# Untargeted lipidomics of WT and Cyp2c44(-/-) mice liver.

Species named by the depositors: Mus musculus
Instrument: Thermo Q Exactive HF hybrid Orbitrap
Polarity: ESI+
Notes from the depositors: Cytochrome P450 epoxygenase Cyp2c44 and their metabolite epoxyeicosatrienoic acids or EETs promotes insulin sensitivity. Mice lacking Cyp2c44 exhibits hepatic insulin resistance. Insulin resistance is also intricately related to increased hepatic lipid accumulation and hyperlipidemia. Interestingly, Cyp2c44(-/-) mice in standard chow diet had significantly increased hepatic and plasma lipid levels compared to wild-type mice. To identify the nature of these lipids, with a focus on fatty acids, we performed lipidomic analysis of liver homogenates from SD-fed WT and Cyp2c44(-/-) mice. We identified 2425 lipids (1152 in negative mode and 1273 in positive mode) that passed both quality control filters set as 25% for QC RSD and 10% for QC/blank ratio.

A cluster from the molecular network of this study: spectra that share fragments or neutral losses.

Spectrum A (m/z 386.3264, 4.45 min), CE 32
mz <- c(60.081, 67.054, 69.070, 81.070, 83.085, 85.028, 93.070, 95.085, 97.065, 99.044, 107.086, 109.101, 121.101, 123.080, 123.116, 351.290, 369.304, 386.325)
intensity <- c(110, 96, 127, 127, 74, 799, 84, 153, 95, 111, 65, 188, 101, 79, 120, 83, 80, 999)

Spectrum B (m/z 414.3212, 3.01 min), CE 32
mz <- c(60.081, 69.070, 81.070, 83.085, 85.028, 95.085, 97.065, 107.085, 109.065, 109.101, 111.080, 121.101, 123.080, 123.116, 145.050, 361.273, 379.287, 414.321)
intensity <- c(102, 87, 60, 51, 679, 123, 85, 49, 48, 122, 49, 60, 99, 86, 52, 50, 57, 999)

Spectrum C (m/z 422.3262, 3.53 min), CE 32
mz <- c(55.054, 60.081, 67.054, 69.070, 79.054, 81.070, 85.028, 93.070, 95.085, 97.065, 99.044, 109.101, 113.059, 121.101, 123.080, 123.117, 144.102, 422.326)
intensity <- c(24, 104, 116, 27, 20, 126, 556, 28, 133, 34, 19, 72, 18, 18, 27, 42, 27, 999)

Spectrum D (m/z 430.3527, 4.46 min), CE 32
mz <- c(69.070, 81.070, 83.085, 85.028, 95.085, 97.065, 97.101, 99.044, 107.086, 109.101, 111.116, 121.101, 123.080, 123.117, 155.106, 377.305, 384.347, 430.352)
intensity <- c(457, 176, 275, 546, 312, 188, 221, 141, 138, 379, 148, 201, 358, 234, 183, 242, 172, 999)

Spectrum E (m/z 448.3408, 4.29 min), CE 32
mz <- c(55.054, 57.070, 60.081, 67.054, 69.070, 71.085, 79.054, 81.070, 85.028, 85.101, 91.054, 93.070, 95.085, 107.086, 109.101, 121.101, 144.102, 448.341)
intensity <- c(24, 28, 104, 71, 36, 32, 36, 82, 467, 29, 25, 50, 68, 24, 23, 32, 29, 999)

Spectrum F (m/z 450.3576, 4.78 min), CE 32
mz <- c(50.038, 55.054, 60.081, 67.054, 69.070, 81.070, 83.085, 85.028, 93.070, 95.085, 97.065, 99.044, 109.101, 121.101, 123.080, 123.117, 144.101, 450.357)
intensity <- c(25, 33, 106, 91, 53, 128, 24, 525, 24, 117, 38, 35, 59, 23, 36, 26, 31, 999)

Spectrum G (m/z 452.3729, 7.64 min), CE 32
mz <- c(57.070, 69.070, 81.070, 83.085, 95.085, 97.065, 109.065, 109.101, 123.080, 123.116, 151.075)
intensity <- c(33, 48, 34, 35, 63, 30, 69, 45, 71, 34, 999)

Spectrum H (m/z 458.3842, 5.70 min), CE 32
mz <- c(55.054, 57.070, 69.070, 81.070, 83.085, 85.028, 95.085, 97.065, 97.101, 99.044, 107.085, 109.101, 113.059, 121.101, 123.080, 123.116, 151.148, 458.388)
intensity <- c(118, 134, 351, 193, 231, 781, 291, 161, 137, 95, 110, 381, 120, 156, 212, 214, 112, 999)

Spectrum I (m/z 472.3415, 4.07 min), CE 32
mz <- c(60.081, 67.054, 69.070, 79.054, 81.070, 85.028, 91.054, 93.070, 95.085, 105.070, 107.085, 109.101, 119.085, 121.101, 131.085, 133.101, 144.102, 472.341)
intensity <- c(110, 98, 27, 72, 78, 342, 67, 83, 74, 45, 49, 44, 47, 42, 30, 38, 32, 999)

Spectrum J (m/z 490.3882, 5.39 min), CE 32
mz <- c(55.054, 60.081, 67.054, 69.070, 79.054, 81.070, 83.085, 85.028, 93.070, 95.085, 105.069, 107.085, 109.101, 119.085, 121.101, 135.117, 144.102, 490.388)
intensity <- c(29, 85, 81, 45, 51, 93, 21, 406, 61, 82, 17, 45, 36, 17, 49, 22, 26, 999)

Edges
C to J: +68.062, +C5H8
F to J: +40.031, +C3H4
I to J: +18.047, +CH6
E to J: +42.047, +C3H6
A to F: +64.031, +C5H4
A to B: +27.995, +CO
A to H: +72.058, +C4H8O
A to G: +66.047, +C5H6
D to H: +28.031, +C2H4

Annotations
J: Level 3: CAR 23:4 | C30H51NO4 | [M+H]+. Double-bond position and branching are not determined.
C: Fragments are those of a acylcarnitine. Mass fits CAR 18:3, C25H43NO4, as [M+H]+.
F: Assigned ions: 95.085 C7H11+, 85.028 C4H5O2+, 81.070 C6H9+. [M+H]+ of CAR 20:3, C27H47NO4 (rule-based lipid annotation). Double-bond position and branching are not determined.
I: Ion formula C29H46NO4+; adduct and structure open. Likely class: Fatty Acyls. Estimated probability 1.00.
E: Lipid CAR 20:4 (C27H45NO4, [M+H]+), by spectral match. Belongs to acylcarnitine.
A: CAR 15:0, C22H43NO4, [M+H]+; acylcarnitine by its class-specific fragments. The spectrum gives chain length, not branching or attachment site.
B: Lipid: CAR 16:1;O (C23H43NO5, [M+H]+). Only the carbons, unsaturation and extra oxygens of the chain are known.
H: Level 3: CAR 19:0;O | C26H51NO5 | [M+H]+. The places of the oxygens and of any double bond are not determined.
G: Precursor ion composition C27H50NO4+; no structure assigned.
D: Level 3: CAR 17:0;O | C24H47NO5 | [M+H]+. Only the carbons, unsaturation and extra oxygens of the chain are known.
